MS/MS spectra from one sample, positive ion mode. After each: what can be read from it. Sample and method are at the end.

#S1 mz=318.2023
**intense (> 50 %)** 219.134 [C9H19N2O4+ (C5H9NO lost)] 159.113 [C7H15N2O2+ (C7H13NO3 lost)] 187.108 [C8H15N2O3+ (C6H13NO2 lost)]
**moderate (15–50 %)** 132.102 [C6H14NO2+ (C8H14N2O3 lost)] 201.123 [C9H17N2O3+ (C5H11NO2 lost)] 173.128 [C8H17N2O2+ (C6H11NO3 lost)]
**faint (≤ 15 %)** 188.111 141.102 [C7H13N2O+ (C7H15NO4 lost)] 129.102 [C6H13N2O+ (C8H15NO4 lost)] 205.119 [C8H17N2O4+ (C6H11NO lost)] 220.137 120.081 [C8H10N+ (C6H18N2O5 lost)] 188.071 300.192 111.092 189.074 114.091 160.116 169.097 185.165 123.080 116.071
Which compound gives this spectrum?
Ion C14H28N3O5+, likely [M+H]+ of C14H27N3O5; structure open. Confidence 0.97. tR 2.1 min.

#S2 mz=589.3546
**intense (> 50 %)** 589.356 [C26H49N6O9+ (precursor)] 405.234 [C17H33N4O7+ (C9H16N2O2 lost)]
**moderate (15–50 %)** 187.108 [C8H15N2O3+] 371.229 [C17H31N4O5+] 385.245 [C18H33N4O5+] 185.128 [C9H17N2O2+] 201.123 [C9H17N2O3+] 267.134 [C13H19N2O4+] 219.134 [C9H19N2O4+]
**faint (≤ 15 %)** 489.339 [C22H45N6O6+ (C4H4O3 lost)] 168.102 [C9H14NO2+] 271.129 [C12H19N2O5+] 205.119 406.237 129.102 [C6H13N2O+] 319.234 [C14H31N4O4+] 285.145 [C13H21N2O5+] 301.140 258.145 [C11H20N3O4+] 183.113 [C9H15N2O2+] 229.118 [C10H17N2O4+] 215.139 [C10H19N2O3+]
Identity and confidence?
Ion C26H49N6O9+, likely [M+H]+ of C26H48N6O9; structure open. Likely class: Fatty Acyls. Confidence 0.93. tR 2.0 min.

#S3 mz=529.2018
**intense (> 50 %)** 229.097 [C13H13N2O2+] 349.139 [C17H21N2O6+ (C6H12O6 lost)]
**moderate (15–50 %)** 332.113 [C17H18NO6+ (C6H15NO6 lost)] 276.123 [C15H18NO4+]
**faint (≤ 15 %)** 331.129 [C17H19N2O5+ (C6H14O7 lost)] 188.070 [C11H10NO2+] 156.081 [C11H10N+] 511.193 [C23H31N2O11+ (H2O lost)] 271.108 [C15H15N2O3+] 296.091 313.118 230.101 144.081 [C10H10N+] 494.164 [C23H28NO11+ (H2O + NH3 lost)] 202.086 [C12H12NO2+] 438.175 [C21H28NO9+ (C2H5NO3 lost)] 350.142 258.113 [C15H16NO3+] 314.102 129.102 [C6H13N2O+] 205.097 [C11H13N2O2+] 130.065 [C9H8N+]
What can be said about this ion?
Ion C23H33N2O12+, likely [M+H]+ of C23H32N2O12; structure open. Confidence 0.97. tR 1.0 min.

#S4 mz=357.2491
**intense (> 50 %)** 227.139 [C11H19N2O3+ (C6H14N2O lost)] 228.171 [C11H22N3O2+ (C6H11NO2 lost)] 199.144 [C10H19N2O2+ (C7H14N2O2 lost)]
**moderate (15–50 %)** 340.223 [C17H30N3O4+ (NH3 lost)] 116.071 [C5H10NO2+] 322.212 [C17H28N3O3+ (H2O + NH3 lost)] 211.144 [C11H19N2O2+ (C6H14N2O2 lost)] 357.250 [C17H33N4O4+ (precursor)] 339.239 [C17H31N4O3+ (H2O lost)] 155.081 [C7H11N2O2+]
**faint (≤ 15 %)** 183.149 [C10H19N2O+ (C7H14N2O3 lost)] 266.150 209.128 [C11H17N2O2+ (C6H16N2O2 lost)] 181.133 [C10H17N2O+ (C7H16N2O3 lost)] 268.165 [C13H22N3O3+ (C4H11NO lost)] 192.102 [C11H14NO2+ (C6H19N3O2 lost)] 127.086 [C6H11N2O+] 228.143 131.118 [C6H15N2O+] 341.226 129.102 [C6H13N2O+] 229.174
Annotation?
Ion C17H33N4O4+, likely [M+H]+ of C17H32N4O4; structure open. Likely class: Carboxylic acids and derivatives. Confidence 0.95. tR 2.6 min.

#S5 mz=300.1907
**intense (> 50 %)** 116.071 [C5H10NO2+ (C9H16N2O2 lost)] 157.134 [C8H17N2O+ (C6H9NO3 lost)]
**moderate (15–50 %)** 169.097 [C8H13N2O2+ (C6H13NO2 lost)] 141.102 [C7H13N2O+ (C7H13NO3 lost)] 197.128 [C10H17N2O2+ (C4H9NO2 lost)] 133.086 185.128 [C9H17N2O2+ (C5H9NO2 lost)]
**faint (≤ 15 %)** 300.192 [C14H26N3O4+ (precursor)] 203.139 [C9H19N2O3+ (C5H7NO lost)] 283.175 229.155 [C11H21N2O3+ (C3H5NO lost)] 177.112 117.074 168.102 132.102 187.108 158.118 158.137 129.102 110.071 129.066 100.039
What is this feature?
Ion C14H26N3O4+, likely [M+H]+ of C14H25N3O4; structure open. Confidence 1.00. tR 1.6 min.

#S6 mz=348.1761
**intense (> 50 %)** 189.087 [C7H13N2O4+ (C7H13NO3 lost)] 136.062 217.082 [C8H13N2O5+ (C6H13NO2 lost)]
**moderate (15–50 %)** 171.076 [C7H11N2O3+ (C7H15NO4 lost)] 243.134 [C11H19N2O4+ (C3H7NO3 lost)] 132.102 [C6H14NO2+] 247.129 [C10H19N2O5+ (C4H7NO2 lost)] 187.108 [C8H15N2O3+ (C6H11NO4 lost)] 144.066 [C6H10NO3+] 229.097 [C13H13N2O2+ (CH13NO5 lost)]
**faint (≤ 15 %)** 332.113 201.123 [C9H17N2O3+ (C5H9NO4 lost)] 188.070 [C11H10NO2+ (C3H16N2O5 lost)] 129.066 [C5H9N2O2+] 154.050 [C7H8NO3+ (C7H18N2O4 lost)] 199.071 [C8H11N2O4+ (C6H15NO3 lost)] 126.055 [C6H8NO2+] 284.160 [C13H22N3O4+ (CH2O2 + H2O lost)] 258.113 330.167 [C14H24N3O6+ (H2O lost)] 276.123 145.097 [C6H13N2O2+]
Which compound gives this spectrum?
Ion C14H26N3O7+, likely [M+H]+ of C14H25N3O7; structure open. Confidence 0.99. tR 1.0 min.

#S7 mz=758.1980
**intense (> 50 %)** 331.168
**moderate (15–50 %)** 136.062 [C5H6N5+] 348.070
**faint (≤ 15 %)** 229.100 332.172 159.059 [C6H11N2OS+] 261.126 184.097 243.116 349.073
Best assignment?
The ion is C25H42N7O14P2S+. Confidence 0.94. tR 2.4 min.

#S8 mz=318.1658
**intense (> 50 %)** 159.076 [C6H11N2O3+ (C7H13NO3 lost)]
**moderate (15–50 %)** 187.071 [C7H11N2O4+ (C6H13NO2 lost)] 141.066 [C6H9N2O2+ (C7H15NO4 lost)] 132.102 [C6H14NO2+ (C7H10N2O4 lost)]
**faint (≤ 15 %)** 201.123 [C9H17N2O3+ (C4H7NO3 lost)] 254.150 [C12H20N3O3+ (CH2O2 + H2O lost)] 203.139 [C9H19N2O3+ (C4H5NO3 lost)] 116.071 [C5H10NO2+] 130.086 [C6H12NO2+ (C7H12N2O4 lost)] 247.129 [C10H19N2O5+ (C3H5NO lost)] 173.129 [C8H17N2O2+ (C5H7NO4 lost)] 124.039 [C6H6NO2+ (C7H18N2O4 lost)] 189.123 243.134 160.080 129.102 143.118 102.055 142.050 169.061 170.045 157.134
Which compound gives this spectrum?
Ion C13H24N3O6+, likely [M+H]+ of C13H23N3O6; structure open. Confidence 0.98. tR 1.0 min.

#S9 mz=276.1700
**intense (> 50 %)** 259.144 [C15H19N2O2+ (NH3 lost)] 276.170 [C15H22N3O2+ (precursor)]
**faint (≤ 15 %)** 231.149 [C14H19N2O+ (CH3NO lost)] 260.147 129.102 [C6H13N2O+ (C9H9NO lost)] 130.050 132.102 [C6H14NO2+ (C9H8N2 lost)] 148.060 120.081 [C8H10N+ (C7H12N2O2 lost)] 175.087 [C10H11N2O+ (C5H11NO lost)] 203.081 [C11H11N2O2+ (C4H11N lost)] 145.061 147.076 213.123 193.930 117.066 130.086 112.076 116.071 230.139 102.055 234.957
Annotation?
The ion is C15H22N3O2+. Confidence 0.99. tR 0.6 min.
Candidates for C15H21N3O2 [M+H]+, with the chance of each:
  3-(4-aminobutyl)-6-benzylpiperazine-2,5-dione, NCCCCC1NC(=O)C(Cc2ccccc2)NC1=O, p=39%
  something else, p=61%

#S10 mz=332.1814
**intense (> 50 %)** 173.092 [C7H13N2O3+ (C7H13NO3 lost)] 201.087 [C8H13N2O4+ (C6H13NO2 lost)]
**moderate (15–50 %)** 155.081 [C7H11N2O2+ (C7H15NO4 lost)] 132.102 [C6H14NO2+] 215.103 [C9H15N2O4+ (C5H11NO2 lost)] 187.108 [C8H15N2O3+ (C6H11NO3 lost)] 243.134 [C11H19N2O4+ (C3H7NO2 lost)] 102.055 [C4H8NO2+] 156.065 [C7H10NO3+ (C7H16N2O3 lost)] 233.113 [C9H17N2O5+ (C5H9NO lost)]
**faint (≤ 15 %)** 230.102 [C10H16NO5+ (C4H10N2O lost)] 169.097 [C8H13N2O2+ (C6H13NO4 lost)] 118.086 [C5H12NO2+] 184.097 [C9H14NO3+ (C5H12N2O3 lost)] 184.060 [C8H10NO4+ (C6H16N2O2 lost)] 290.147 183.076 [C8H11N2O3+ (C6H15NO3 lost)] 171.149 [C9H19N2O+ (C5H7NO5 lost)] 189.123 [C8H17N2O3+ (C6H9NO3 lost)] 170.081 [C8H12NO3+ (C6H14N2O3 lost)] 174.095 197.128 [C10H17N2O2+ (C4H9NO4 lost)]
Which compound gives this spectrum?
Ion C14H26N3O6+, likely [M+H]+ of C14H25N3O6; structure open. Confidence 0.99. tR 1.2 min.

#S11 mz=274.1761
**intense (> 50 %)** 115.087 [C5H11N2O+ (C7H13NO3 lost)] 143.082 [C6H11N2O2+ (C6H13NO2 lost)]
**moderate (15–50 %)** 132.102 [C6H14NO2+ (C6H10N2O2 lost)] 203.139 [C9H19N2O3+ (C3H5NO lost)]
**faint (≤ 15 %)** 129.102 175.108 157.134 [C8H17N2O+ (C4H7NO3 lost)] 157.097 118.086 128.107 201.123 144.085 116.090 116.071 190.988 185.128 [C9H17N2O2+ (C3H7NO2 lost)] 123.080 211.144 133.105 204.142 161.092 [C6H13N2O3+ (C6H11NO lost)] 130.050
What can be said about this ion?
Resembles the [M+H]+ spectrum of Ala-Ala-Ala (CC(N)C(=O)NC(C)C(=O)NC(C)C(=O)O, m/z 232.1292); the precursor differs by +C3H6. So [M+H]+ of C12H23N3O4. The scaffold is a hypothesis. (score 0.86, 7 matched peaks). tR 1.0 min.

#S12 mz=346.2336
**intense (> 50 %)** 187.144 [C9H19N2O2+ (C7H13NO3 lost)]
**moderate (15–50 %)** 215.139 [C10H19N2O3+ (C6H13NO2 lost)]
**faint (≤ 15 %)** 233.150 [C10H21N2O4+ (C6H11NO lost)] 142.123 [C8H16NO+] 188.148 101.071 132.102 245.186 143.118 301.118 287.102 169.134 216.143 197.128 243.134
Annotation?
Ion C16H32N3O5+, likely [M+H]+ of C16H31N3O5; structure open. Confidence 0.96. tR 2.5 min.

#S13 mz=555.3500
**intense (> 50 %)** 213.160 [C11H21N2O2+] 228.134 [C10H18N3O3+] 185.165 [C10H21N2O+] 227.103 [C10H15N2O4+]
**moderate (15–50 %)** 226.119 [C10H16N3O3+] 312.228 [C16H30N3O3+]
**faint (≤ 15 %)** 327.202 [C15H27N4O4+] 329.255 [C16H33N4O3+] 244.129 [C10H18N3O4+] 341.218 [C16H29N4O4+] 101.071 [C4H9N2O+] 211.108 [C10H15N2O3+] 117.102 [C5H13N2O+] 267.207 [C15H27N2O2+] 245.113 [C10H17N2O5+] 214.163 116.071 [C5H10NO2+] 343.198 [C15H27N4O5+] 326.171 [C15H24N3O5+] 199.144 [C10H19N2O2+] 440.286 [C21H38N5O5+ (C5H9NO2 lost)] 355.198 [C16H27N4O5+]
Identity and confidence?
Ion C26H47N6O7+, likely [M+H]+ of C26H46N6O7; structure open. Confidence 1.00. tR 2.3 min.

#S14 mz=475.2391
**intense (> 50 %)** 247.129 [C10H19N2O5+]
**moderate (15–50 %)** 118.086 [C5H12NO2+] 346.197 [C15H28N3O6+ (C5H7NO3 lost)] 229.118 [C10H17N2O4+]
**faint (≤ 15 %)** 201.123 [C9H17N2O3+] 233.113 [C9H17N2O5+] 231.098 [C9H15N2O5+] 148.060 [C5H10NO4+] 211.108 [C10H15N2O3+] 143.118 [C7H15N2O+] 230.103 [C10H16NO5+] 300.192 [C14H26N3O4+ (C6H9NO5 lost)] 215.103 [C9H15N2O4+] 184.097 [C9H14NO3+] 199.180 [C11H23N2O+] 243.134 [C11H19N2O4+] 248.133 129.102 [C6H13N2O+] 171.113 [C8H15N2O2+] 162.076 378.151 229.154
What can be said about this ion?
Ion C20H35N4O9+, likely [M+H]+ of C20H34N4O9; structure open. Confidence 0.96. tR 1.8 min.

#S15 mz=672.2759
**intense (> 50 %)** 672.277 [C32H40F2N7O5S+ (precursor)]
**moderate (15–50 %)** 572.262
**faint (≤ 15 %)** 554.166 [C27H26F2N5O4S+ (C5H14N2O lost)] 166.086 573.265 554.251 295.129 472.162 654.267 [C32H38F2N7O4S+ (H2O lost)] 655.254 120.081 [C8H10N+] 372.145 297.108 116.070 [C5H10NO2+] 610.279 [C30H40N7O5S+ (C2F2 lost)] 572.181 312.155 454.152 [C22H21FN5O5+] 656.257 373.070 337.132 215.139 [C10H19N2O3+]
Which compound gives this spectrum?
Level 4: C32H39F2N7O5S | [M+H]+. tR 1.6 min.

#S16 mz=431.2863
**intense (> 50 %)** 199.144 [C10H19N2O2+] 171.149 [C9H19N2O+] 233.150 [C10H21N2O4+ (C10H18N2O2 lost)]
**moderate (15–50 %)** 215.139 [C10H19N2O3+] 213.160 [C11H21N2O2+]
**faint (≤ 15 %)** 199.180 [C11H23N2O+] 185.165 [C10H21N2O+] 129.102 [C6H13N2O+] 312.228 [C16H30N3O3+ (C4H9NO3 lost)] 136.062 116.071 [C5H10NO2+] 200.147 229.118 [C10H17N2O4+] 120.065 [C4H10NO3+] 143.118 [C7H15N2O+] 267.207 [C15H27N2O2+ (C5H12N2O4 lost)] 171.113 [C8H15N2O2+] 219.134 [C9H19N2O4+] 314.207 [C15H28N3O4+ (C5H11NO2 lost)] 201.123 [C9H17N2O3+] 234.153 202.082 [C7H12N3O4+]
Which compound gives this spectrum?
Ion C20H39N4O6+, likely [M+H]+ of C20H38N4O6; structure open. Confidence 0.99. tR 1.9 min.

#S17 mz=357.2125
**intense (> 50 %)** 229.155 [C11H21N2O3+ (C5H8N2O2 lost)] 187.108 [C8H15N2O3+ (C8H14N2O2 lost)]
**moderate (15–50 %)** 116.071 [C5H10NO2+] 226.119 [C10H16N3O3+ (C6H13NO2 lost)] 211.108 [C10H15N2O3+ (C6H14N2O2 lost)] 242.150 [C11H20N3O3+ (C5H9NO2 lost)] 129.102 [C6H13N2O+]
**faint (≤ 15 %)** 197.129 [C10H17N2O2+ (C6H12N2O3 lost)] 171.113 [C8H15N2O2+ (C8H14N2O3 lost)] 357.213 [C16H29N4O5+ (precursor)] 173.092 [C7H13N2O3+ (C9H16N2O2 lost)] 143.118 [C7H15N2O+] 196.144 [C10H18N3O+ (C6H11NO4 lost)] 198.124 [C9H16N3O2+ (C7H13NO3 lost)] 214.155 [C10H20N3O2+ (C6H9NO3 lost)] 115.087 [C5H11N2O+] 340.186 [C16H26N3O5+ (NH3 lost)] 243.134 [C11H19N2O4+ (C5H10N2O lost)] 224.140 [C11H18N3O2+ (C5H11NO3 lost)] 311.098 148.060 [C5H10NO4+] 260.160 [C11H22N3O4+ (C5H7NO lost)]
What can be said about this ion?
Ion C16H29N4O5+, likely [M+H]+ of C16H28N4O5; structure open. Confidence 0.99. tR 1.6 min.

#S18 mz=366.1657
**intense (> 50 %)** 166.086 [C9H12NO2+] 120.081 [C8H10N+] 295.129 [C14H19N2O5+ (C3H5NO lost)]
**moderate (15–50 %)** 233.165 [C14H21N2O+ (C3H3NO5 lost)] 201.087 [C8H13N2O4+ (C9H11NO2 lost)] 184.060 [C8H10NO4+ (C9H14N2O2 lost)] 320.160 [C16H22N3O4+ (CH2O2 lost)] 219.098 [C8H15N2O5+ (C9H9NO lost)] 366.165 [C17H24N3O6+ (precursor)] 173.092 [C7H13N2O3+ (C10H11NO3 lost)]
**faint (≤ 15 %)** 285.123 [C16H17N2O3+ (CH7NO3 lost)] 186.091 [C12H12NO+ (C5H12N2O5 lost)] 331.129 [C17H19N2O5+ (H2O + NH3 lost)] 232.097 [C13H14NO3+ (C4H10N2O3 lost)] 155.081 [C7H11N2O2+] 129.102 [C6H13N2O+] 219.150 [C13H19N2O+ (C4H5NO5 lost)] 278.102 [C14H16NO5+ (C3H8N2O lost)] 110.071 [C5H8N3+] 324.689 191.118 [C11H15N2O+ (C6H9NO5 lost)] 303.134 [C16H19N2O4+ (CH5NO2 lost)]
Which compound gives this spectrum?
Ion C17H24N3O6+, likely [M+H]+ of C17H23N3O6; structure open. Confidence 1.00. tR 1.8 min.
Candidates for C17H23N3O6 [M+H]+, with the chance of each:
  CC(N)C(=O)NC(CCC(=O)NC(Cc1ccccc1)C(=O)O)C(=O)O (in silico), p=10%
  Ala-Glu-Phe, CC(N)C(=O)NC(CCC(=O)O)C(=O)NC(Cc1ccccc1)C(=O)O, p=5%
  something else, p=85%

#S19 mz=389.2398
**intense (> 50 %)** 219.134 [C9H19N2O4+ (C8H14N2O2 lost)] 143.118 [C7H15N2O+]
**moderate (15–50 %)** 173.128 [C8H17N2O2+] 201.123 [C9H17N2O3+ (C8H16N2O3 lost)] 171.113 [C8H15N2O2+] 133.086 [C6H13O3+] 132.102 [C6H14NO2+]
**faint (≤ 15 %)** 258.145 [C11H20N3O4+ (C6H13NO2 lost)] 371.229 [C17H31N4O5+ (H2O lost)] 177.112 [C8H17O4+] 116.071 [C5H10NO2+] 323.197 189.123 [C8H17N2O3+] 220.138 271.165 [C13H23N2O4+ (C4H10N2O2 lost)] 243.134 [C11H19N2O4+ (C6H14N2O2 lost)] 187.108 [C8H15N2O3+] 240.134 306.019 159.113 213.123 325.223
What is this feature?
Ion C17H33N4O6+, likely [M+H]+ of C17H32N4O6; structure open. Confidence 0.99. tR 2.2 min.

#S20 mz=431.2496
**intense (> 50 %)** 243.134 [C11H19N2O4+ (C8H16N2O3 lost)] 171.113 [C8H15N2O2+] 185.165 [C10H21N2O+] 213.160 [C11H21N2O2+]
**moderate (15–50 %)** 201.087 [C8H13N2O4+] 143.118 [C7H15N2O+] 219.134 [C9H19N2O4+] 129.102 [C6H13N2O+] 229.118 [C10H17N2O4+] 201.123 [C9H17N2O3+] 197.128 [C10H17N2O2+] 300.155 [C13H22N3O5+ (C6H13NO2 lost)] 199.144 [C10H19N2O2+] 132.102 [C6H14NO2+]
**faint (≤ 15 %)** 171.149 [C9H19N2O+] 203.139 [C9H19N2O3+] 173.092 [C7H13N2O3+] 102.055 [C4H8NO2+] 233.149 [C10H21N2O4+ (C9H14N2O3 lost)] 215.139 [C10H19N2O3+] 136.062 116.071 [C5H10NO2+]
What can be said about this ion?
Ion C19H35N4O7+, likely [M+H]+ of C19H34N4O7; structure open. Confidence 0.93. tR 2.0 min.

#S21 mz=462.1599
**intense (> 50 %)** 120.044 [C7H6NO+] 138.055 [C7H8NO2+]
**moderate (15–50 %)** 264.086 [C13H14NO5+ (C6H14O7 lost)] 201.123 216.065 [C12H10NO3+] 180.065 [C9H10NO3+] 145.049 [C6H9O4+] 127.039 [C6H7O3+] 162.055 [C9H8NO2+] 261.145
**faint (≤ 15 %)** 198.055 [C12H8NO2+] 243.134 173.128 215.139 156.065 [C7H10NO3+] 246.076 [C13H12NO4+] 229.118 148.060 [C5H10NO4+] 219.134 187.108 109.028 [C6H5O2+] 162.076 [C6H12NO4+]
Which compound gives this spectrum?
Ion C19H28NO12+, likely [M+H]+ of C19H27NO12; structure open. Likely class: Benzene and substituted derivatives. Confidence 0.99. tR 2.0 min.

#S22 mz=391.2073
**intense (> 50 %)** 307.165 [C16H23N2O4+ (CH8O4 lost)] 355.186 [C17H27N2O6+ (2 H2O lost)]
**moderate (15–50 %)** 230.139 [C11H20NO4+ (C6H11NO4 lost)] 229.155 [C11H21N2O3+ (C6H10O5 lost)] 373.197 [C17H29N2O7+ (H2O lost)]
**faint (≤ 15 %)** 116.071 [C5H10NO2+] 308.169 356.190 337.175 [C17H25N2O5+ (3 H2O lost)] 149.023 [C8H5O3+] 132.102 [C6H14NO2+] 221.095 143.118 [C7H15N2O+] 150.058 171.113 [C8H15N2O2+] 129.102 164.107 248.149 391.204 [C17H31N2O8+ (precursor)] 242.102 261.144 128.107
Annotation?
Ion formula probably C17H31N2O8+. Confidence 0.76. tR 1.5 min.

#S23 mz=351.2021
**intense (> 50 %)** 351.203 [C17H27N4O4+ (precursor)]
**moderate (15–50 %)** 251.187 [C13H23N4O+ (C4H4O3 lost)]
**faint (≤ 15 %)** 192.138 [C12H18NO+ (C5H9N3O3 lost)] 317.150 174.127 [C12H16N+ (C5H11N3O4 lost)] 200.107 [C13H14NO+ (C4H13N3O3 lost)] 173.128 [C8H17N2O2+ (C9H10N2O2 lost)] 292.154 [C16H22NO4+ (CH5N3 lost)] 316.166 [C17H22N3O3+ (H2O + NH3 lost)] 120.081 [C8H10N+] 217.134 [C13H17N2O+ (C4H10N2O3 lost)] 252.191 291.170 [C16H23N2O3+ (CH4N2O lost)] 199.123 [C13H15N2+ (C4H12N2O4 lost)] 221.095 143.118 [C7H15N2O+] 157.102 [C12H13+ (C5H14N4O4 lost)] 218.140 234.160 [C13H20N3O+ (C4H7NO3 lost)] 216.149 [C13H18N3+ (C4H9NO4 lost)] 140.071 [C7H10NO2+] 166.086 [C9H12NO2+ (C8H15N3O2 lost)]
Identity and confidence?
Ion C17H27N4O4+, likely [M+H]+ of C17H26N4O4; structure open. Confidence 0.82. tR 2.0 min.
Candidates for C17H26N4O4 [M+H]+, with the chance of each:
  NC(N)=NCCCC(O)C(Cc1ccccc1)NC(=O)CCC(=O)O (in silico), p=21%
  something else, p=79%

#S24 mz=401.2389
**intense (> 50 %)** 201.123 [C9H17N2O3+]
**moderate (15–50 %)** 288.203 401.240 [C18H33N4O6+ (precursor)]
**faint (≤ 15 %)** 183.113 [C9H15N2O2+] 185.165 [C10H21N2O+] 165.102 [C9H13N2O+] 154.086 [C8H12NO2+] 100.039 [C4H6NO2+] 283.129 [C13H19N2O5+ (C5H14N2O lost)] 184.097 [C9H14NO3+] 253.166 [C12H21N4O2+ (C6H12O4 lost)] 213.160 [C11H21N2O2+ (C7H12N2O4 lost)] 102.091 [C5H12NO+] 189.123 [C8H17N2O3+] 301.139 [C13H21N2O6+ (C5H12N2 lost)] 166.086 [C9H12NO2+] 202.127 129.102 [C6H13N2O+] 270.192 219.134 138.091 116.071
What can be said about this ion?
The ion is C18H33N4O6+. Confidence 1.00. tR 2.2 min.

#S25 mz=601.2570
**intense (> 50 %)** 538.226 [C22H32N7O9+ (CH5NO2 lost)] 566.221 [C23H32N7O10+ (H2O + NH3 lost)] 601.258 [C23H37N8O11+ (precursor)] 583.247 [C23H35N8O10+ (H2O lost)] 548.209 [C23H30N7O9+ (2 H2O + NH3 lost)]
**moderate (15–50 %)** 584.230 [C23H34N7O11+ (NH3 lost)] 368.120 [C14H18N5O7+] 481.204 [C20H29N6O8+ (C3H8N2O3 lost)] 202.082 [C7H12N3O4+] 260.088 [C9H14N3O6+] 482.186 [C18H26N8O8+•] 396.115 [C15H18N5O8+] 316.125 [C11H18N5O6+] 556.236 [C22H34N7O10+ (CH3NO lost)] 414.125 [C15H20N5O9+ (C8H17N3O2 lost)] 171.113 [C8H15N2O2+] 183.113 [C9H15N2O2+] 229.093 [C8H13N4O4+] 143.118 [C7H15N2O+] 413.141 [C15H21N6O8+ (C8H16N2O3 lost)] 354.177 [C15H24N5O5+] 297.156
Annotation?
Ion C23H37N8O11+, likely [M+H]+ of C23H36N8O11; structure open. Confidence 0.93. tR 1.7 min.

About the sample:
MS platform: Q Exactive
Method: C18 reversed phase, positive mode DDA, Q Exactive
Run type: pooled QC
Dataset: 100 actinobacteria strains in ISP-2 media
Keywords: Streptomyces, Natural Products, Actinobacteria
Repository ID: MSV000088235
